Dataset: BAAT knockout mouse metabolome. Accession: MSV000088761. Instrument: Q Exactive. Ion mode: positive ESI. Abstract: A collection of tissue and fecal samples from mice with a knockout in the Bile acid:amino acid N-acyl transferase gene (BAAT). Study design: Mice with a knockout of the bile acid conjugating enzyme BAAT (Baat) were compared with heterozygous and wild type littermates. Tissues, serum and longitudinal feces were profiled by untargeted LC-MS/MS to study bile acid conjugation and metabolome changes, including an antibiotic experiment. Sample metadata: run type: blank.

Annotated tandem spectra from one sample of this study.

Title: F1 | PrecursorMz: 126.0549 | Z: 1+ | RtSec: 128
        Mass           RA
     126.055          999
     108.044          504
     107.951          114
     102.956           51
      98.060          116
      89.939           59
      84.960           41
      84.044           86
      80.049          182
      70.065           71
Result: C6H8NO2+; most likely C6H7NO2 as [M+H]+. No structure assigned. Estimated probability 0.91.
Structure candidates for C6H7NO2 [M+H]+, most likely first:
  4-Aminocatechol, Nc1ccc(O)c(O)c1, p=0.13
  3-aminobenzene-1,2-diol, Nc1cccc(O)c1O, p=0.03
  4-aminobenzene-1,3-diol, Nc1ccc(O)cc1O, p=0.03
  other, p=0.81
Peak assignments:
  m/z 126.055 C6H8NO2+ precursor
  m/z 108.044 C6H6NO+ loss of H2O
  m/z 98.060 C5H8NO+ loss of CO
  m/z 84.044 C4H6NO+ loss of C2H2O
  m/z 80.049 C5H6N+ loss of CH2O2
  m/z 70.065 C4H8N+ loss of C2O2

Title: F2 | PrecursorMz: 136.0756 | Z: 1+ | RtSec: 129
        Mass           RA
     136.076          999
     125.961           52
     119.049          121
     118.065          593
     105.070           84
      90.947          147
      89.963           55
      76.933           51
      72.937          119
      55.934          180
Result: Composition C8H10NO+; not identified further. Estimated probability 0.99.
Peak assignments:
  m/z 136.076 C8H10NO+ precursor
  m/z 119.049 C8H7O+ loss of NH3
  m/z 118.065 C8H8N+ loss of H2O

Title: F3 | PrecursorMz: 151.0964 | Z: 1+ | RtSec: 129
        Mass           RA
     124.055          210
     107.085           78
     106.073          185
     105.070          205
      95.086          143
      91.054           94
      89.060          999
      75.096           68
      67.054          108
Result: C6H15O4+; most likely C6H14O4 as [M+H]+. No structure assigned. Estimated probability 0.96.
Structure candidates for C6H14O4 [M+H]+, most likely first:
  Triethylene glycol, OCCOCCOCCO, p=0.49
  3-(2-hydroxyethoxy)-2-methoxypropan-1-ol, COC(CO)COCCO, p=0.04
  other, p=0.47
Peak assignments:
  m/z 89.060 C4H9O2+ loss of C2H6O2
  m/z 67.054 C5H7+ loss of CH8O4

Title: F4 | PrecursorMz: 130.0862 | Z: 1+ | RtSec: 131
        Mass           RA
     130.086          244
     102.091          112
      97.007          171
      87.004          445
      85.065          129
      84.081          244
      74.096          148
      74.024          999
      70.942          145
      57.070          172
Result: Composition C6H12NO2+; not identified further. Estimated probability 1.00.
Peak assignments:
  m/z 130.086 C6H12NO2+ precursor
  m/z 102.091 C5H12NO+ loss of CO
  m/z 85.065 C5H9O+ loss of CH3NO
  m/z 84.081 C5H10N+ loss of CH2O2
  m/z 74.096 C4H12N+ loss of C2O2
  m/z 74.024 C2H4NO2+ loss of C4H8
  m/z 57.070 C4H9+ loss of C2H3NO2

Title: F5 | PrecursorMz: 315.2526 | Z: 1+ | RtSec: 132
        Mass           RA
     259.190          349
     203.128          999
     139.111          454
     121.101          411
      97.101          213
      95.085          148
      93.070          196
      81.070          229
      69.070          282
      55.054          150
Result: C18H34O4, seen as [M+H]+. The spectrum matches Dibutyl sebacate, CCCCOC(=O)CCCCCCCCC(=O)OCCCC (MSI level 2).
Peak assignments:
  m/z 259.190 C14H27O4+ loss of C4H8
  m/z 203.128 C10H19O4+ loss of C8H16
  m/z 139.111 C9H15O+ loss of C9H20O3
  m/z 121.101 C9H13+ loss of C9H22O4
  m/z 97.101 C7H13+
  m/z 95.085 C7H11+
  m/z 93.070 C7H9+
  m/z 81.070 C6H9+
  m/z 69.070 C5H9+
  m/z 55.054 C4H7+
